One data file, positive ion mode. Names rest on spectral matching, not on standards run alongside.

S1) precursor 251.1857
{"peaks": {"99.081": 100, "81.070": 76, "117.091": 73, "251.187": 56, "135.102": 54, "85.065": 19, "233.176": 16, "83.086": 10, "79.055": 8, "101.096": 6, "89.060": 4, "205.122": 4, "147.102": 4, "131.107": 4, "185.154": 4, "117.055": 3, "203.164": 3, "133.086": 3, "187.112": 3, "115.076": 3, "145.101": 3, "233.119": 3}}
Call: C12H26O5, seen as [M+H]+. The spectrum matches 2,2'-(Oxydimethanediyl)bis(2-ethylpropane-1,3-diol), C(O)C(CC)(CO)COCC(CC)(CO)CO (MSI level 2). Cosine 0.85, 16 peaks. RT = 4.3 min.
Fragment ions: 79.055: C6H7+ | 81.070: C6H9+ | 83.086: C6H11+ | 85.065: C5H9O+ | 99.081: C6H11O+ | 101.096: C6H13O+ | 115.076: C6H11O2+ | 117.091: C6H13O2+ from *CC(CC)(CO)CO | 131.107: C7H15O2+ | 135.102: C6H15O3+ from *OCC(CC)(CO)CO | 147.102: C7H15O3+ from *COCC(CC)(CO)CO | 185.154: C11H21O2+ | 203.164: C11H23O3+ | 233.176: C12H25O4+ | 251.187: precursor

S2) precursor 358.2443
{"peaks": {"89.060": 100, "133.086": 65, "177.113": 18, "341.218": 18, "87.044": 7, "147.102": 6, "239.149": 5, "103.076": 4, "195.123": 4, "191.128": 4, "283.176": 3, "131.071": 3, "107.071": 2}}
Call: Likely formula C15H32O8 ([M+NH4]+, ion C15H36NO8+). Class: Organooxygen compounds. (p = 1.00). RT = 3.7 min.
Fragment ions: 87.044: C4H7O2+ | 89.060: C4H9O2+ | 147.102: C7H15O3+ | 177.113: C8H17O4+ | 239.149: C10H23O6+ | 341.218: C15H33O8+
Candidates for C15H32O8 [M+NH4]+, with the chance of each: COCCOCCOCCOCCOCCOCCOCCO (0.30) | OCCCOCCOCCOCCOCCOCCOCCO (0.19) | CC(O)COCCOCCOCCOCCOCCOCCO (0.17) | CC(CO)OCCOCCOCCOCCOCCOCCO (in silico) (0.03) | other (0.31)

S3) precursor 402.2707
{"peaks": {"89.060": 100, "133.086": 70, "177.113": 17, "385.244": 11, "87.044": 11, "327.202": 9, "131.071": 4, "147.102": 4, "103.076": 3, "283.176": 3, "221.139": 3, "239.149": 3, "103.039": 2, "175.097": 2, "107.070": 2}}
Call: Likely formula C17H36O9 ([M+NH4]+, ion C17H40NO9+). Class: Organooxygen compounds. (p = 0.98). RT = 4.0 min.
Fragment ions: 87.044: C4H7O2+ | 89.060: C4H9O2+ | 177.113: C8H17O4+ | 327.202: C14H31O8+ | 385.244: C17H37O9+
Candidates for C17H36O9 [M+NH4]+, with the chance of each: COCCOCCOCCOCCOCCOCCOCCOCCO (0.23) | OCCOCCOCCOCCCOCCOCCOCCOCCO (in silico) (0.06) | OCCOCCOCCCOCCOCCOCCOCCOCCO (in silico) (0.03) | other (0.68)

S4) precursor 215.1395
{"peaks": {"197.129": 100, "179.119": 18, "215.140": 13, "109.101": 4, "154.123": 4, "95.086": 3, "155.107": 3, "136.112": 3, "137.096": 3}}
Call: [M+H]+, C10H18N2O3, CC1NC(=O)NC1CCCCCC(=O)O, Dethiobiotin [level 2]. Compound class: Fatty Acyls. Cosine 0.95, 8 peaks. RT = 4.3 min.
Fragment ions: 95.086: C7H11+ | 109.101: C8H13+ | 136.112: C9H14N+ | 137.096: C9H13O+ | 154.123: C9H16NO+ | 179.119: C10H15N2O+ | 197.129: C10H17N2O2+ | 215.140: precursor

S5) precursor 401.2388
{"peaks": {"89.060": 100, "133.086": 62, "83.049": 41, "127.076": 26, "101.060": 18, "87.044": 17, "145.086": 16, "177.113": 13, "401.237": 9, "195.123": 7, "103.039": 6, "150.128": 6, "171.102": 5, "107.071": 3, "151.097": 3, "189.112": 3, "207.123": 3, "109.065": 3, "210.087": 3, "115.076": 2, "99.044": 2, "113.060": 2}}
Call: Likely formula C17H36O10 ([M+H]+, ion C17H37O10+). (p = 0.92). RT = 3.4 min.
Fragment ions: 83.049: C5H7O+ | 87.044: C4H7O2+ | 89.060: C4H9O2+ | 101.060: C5H9O2+ | 103.039: C4H7O3+ | 127.076: C7H11O2+ | 145.086: C7H13O3+ | 171.102: C9H15O3+ | 177.113: C8H17O4+ | 195.123: C8H19O5+ | 401.237: precursor

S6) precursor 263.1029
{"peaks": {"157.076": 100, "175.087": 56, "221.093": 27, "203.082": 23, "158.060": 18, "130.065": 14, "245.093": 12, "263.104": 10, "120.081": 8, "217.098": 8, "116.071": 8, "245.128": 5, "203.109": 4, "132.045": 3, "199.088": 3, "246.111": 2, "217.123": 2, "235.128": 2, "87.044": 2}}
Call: Likely formula C13H14N2O4 ([M+H]+, ion C13H15N2O4+). Class: Indoles and derivatives. (p = 0.98). RT = 3.6 min.
Fragment ions: 116.071: C5H10NO2+ | 120.081: C8H10N+ | 130.065: C9H8N+ | 157.076: C10H9N2+ | 158.060: C10H8NO+ | 175.087: C10H11N2O+ | 203.082: C11H11N2O2+ | 217.098: C12H13N2O2+ | 221.093: C11H13N2O3+ | 245.093: C13H13N2O3+ | 263.104: precursor
Candidates for C13H14N2O4 [M+H]+, with the chance of each: CC(=O)N1C(C(=O)O)CC2(O)c3ccccc3NC12 (0.40) | 2-acetamido-3-(2-oxo-1,3-dihydroindol-3-yl)propanoic acid, CC(=O)NC(CC1C(=O)Nc2ccccc21)C(=O)O (0.16) | other (0.44)

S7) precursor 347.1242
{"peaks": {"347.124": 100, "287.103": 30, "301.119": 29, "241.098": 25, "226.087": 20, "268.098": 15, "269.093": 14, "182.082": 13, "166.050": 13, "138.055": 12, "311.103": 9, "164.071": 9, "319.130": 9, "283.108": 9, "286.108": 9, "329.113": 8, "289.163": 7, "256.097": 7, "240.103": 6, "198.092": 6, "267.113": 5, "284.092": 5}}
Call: Likely formula C17H18N2O6 ([M+H]+, ion C17H19N2O6+). (p = 0.81). RT = 4.1 min.
Fragment ions: 138.055: C7H8NO2+ | 164.071: C9H10NO2+ | 166.050: C8H8NO3+ | 182.082: C9H12NO3+ | 198.092: C13H12NO+ | 226.087: C14H12NO2+ | 240.103: C15H14NO2+ | 241.098: C14H13N2O2+ | 256.097: C15H14NO3+ | 267.113: C16H15N2O2+ | 268.098: C16H14NO3+ | 269.093: C15H13N2O3+ | 283.108: C16H15N2O3+ | 284.092: C16H14NO4+ | 286.108: C16H16NO4+ | 287.103: C15H15N2O4+ | 301.119: C16H17N2O4+ | 311.103: C17H15N2O4+ | 319.130: C16H19N2O5+ | 329.113: C17H17N2O5+ | 347.124: precursor

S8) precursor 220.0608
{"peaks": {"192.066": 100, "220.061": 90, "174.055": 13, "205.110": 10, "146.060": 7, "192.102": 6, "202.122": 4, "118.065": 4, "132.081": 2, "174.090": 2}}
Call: Likely formula C11H9NO4 ([M+H]+, ion C11H10NO4+). Class: Quinolines and derivatives. (p = 0.96). RT = 3.7 min.
Fragment ions: 146.060: C9H8NO+ | 174.055: C10H8NO2+ | 192.066: C10H10NO3+ | 220.061: precursor
Candidates for C11H9NO4 [M+H]+, with the chance of each: 4-hydroxy-8-methoxyquinoline-2-carboxylic acid, COc1cccc2c(O)cc(C(=O)O)nc12 (0.42) | COc1cc(C(=O)O)nc2c(O)cccc12 (0.04) | 7-Methoxy-4-oxo-1,4-dihydroquinoline-2-carboxylic acid, COc1ccc2c(=O)cc(C(=O)O)[nH]c2c1 (0.04) | 6-Methoxykynurenic acid, COc1ccc2[nH]c(C(=O)O)cc(=O)c2c1 (0.03) | other (0.47)

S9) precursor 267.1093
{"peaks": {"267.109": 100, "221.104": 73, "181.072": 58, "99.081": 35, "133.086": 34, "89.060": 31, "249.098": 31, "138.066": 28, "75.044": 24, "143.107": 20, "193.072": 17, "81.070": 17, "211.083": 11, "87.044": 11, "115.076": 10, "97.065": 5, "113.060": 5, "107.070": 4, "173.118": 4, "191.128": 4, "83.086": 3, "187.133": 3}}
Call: Composition C11H15N4O4+; not identified further. Class: Imidazopyrimidines. (p = 1.00). RT = 3.7 min.
Fragment ions: 75.044: C3H7O2+ | 81.070: C6H9+ | 83.086: C6H11+ | 87.044: C4H7O2+ | 89.060: C4H9O2+ | 97.065: C6H9O+ | 99.081: C6H11O+ | 107.070: C4H11O3+ | 113.060: C6H9O2+ | 115.076: C6H11O2+ | 138.066: C6H8N3O+ | 143.107: C8H15O2+ | 181.072: C7H9N4O2+ | 193.072: C8H9N4O2+ | 211.083: C8H11N4O3+ | 221.104: C10H13N4O2+ | 249.098: C11H13N4O3+ | 267.109: precursor

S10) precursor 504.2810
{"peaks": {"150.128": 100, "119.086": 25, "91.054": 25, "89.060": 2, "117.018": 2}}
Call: Formula only (level 4): ion C24H42NO10+; adduct uncertain. RT = 3.5 min.
Fragment ions: 91.054: C7H7+ | 119.086: C9H11+ | 150.128: C10H16N+

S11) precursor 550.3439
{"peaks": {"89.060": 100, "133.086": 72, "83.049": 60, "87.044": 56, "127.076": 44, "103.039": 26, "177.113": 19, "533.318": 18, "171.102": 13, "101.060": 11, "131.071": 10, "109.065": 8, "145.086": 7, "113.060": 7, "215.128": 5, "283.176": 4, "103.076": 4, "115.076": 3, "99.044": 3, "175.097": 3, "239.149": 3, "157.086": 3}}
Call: Likely formula C23H48O13 ([M+NH4]+, ion C23H52NO13+). (p = 0.90). RT = 4.1 min.
Fragment ions: 83.049: C5H7O+ | 87.044: C4H7O2+ | 89.060: C4H9O2+ | 101.060: C5H9O2+ | 103.039: C4H7O3+ | 109.065: C7H9O+ | 113.060: C6H9O2+ | 127.076: C7H11O2+ | 131.071: C6H11O3+ | 145.086: C7H13O3+ | 171.102: C9H15O3+ | 177.113: C8H17O4+ | 215.128: C11H19O4+ | 283.176: C12H27O7+ | 533.318: C23H49O13+
Candidates for C23H48O13 [M+NH4]+, with the chance of each: OCCOCCOCCOCCOCCOCC(O)COCCOCCOCCOCCOCCO (in silico) (0.08) | OCCOCCOCCOCCOCCOCC(O)CC(O)COCCOCCOCCOCCO (in silico) (0.06) | other (0.86)

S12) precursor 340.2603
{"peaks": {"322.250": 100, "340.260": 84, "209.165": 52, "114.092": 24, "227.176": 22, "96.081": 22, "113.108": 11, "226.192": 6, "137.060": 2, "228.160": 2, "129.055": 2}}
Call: Composition C18H34N3O3+; not identified further. Class: Lactams. (p = 0.99). RT = 3.8 min.
Fragment ions: 96.081: C6H10N+ | 113.108: C6H13N2+ | 114.092: C6H12NO+ | 209.165: C12H21N2O+ | 226.192: C12H24N3O+ | 227.176: C12H23N2O2+ | 322.250: C18H32N3O2+ | 340.260: precursor

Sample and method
Source given for the study: environmental samples
Acquired on: Q Exactive
Preparation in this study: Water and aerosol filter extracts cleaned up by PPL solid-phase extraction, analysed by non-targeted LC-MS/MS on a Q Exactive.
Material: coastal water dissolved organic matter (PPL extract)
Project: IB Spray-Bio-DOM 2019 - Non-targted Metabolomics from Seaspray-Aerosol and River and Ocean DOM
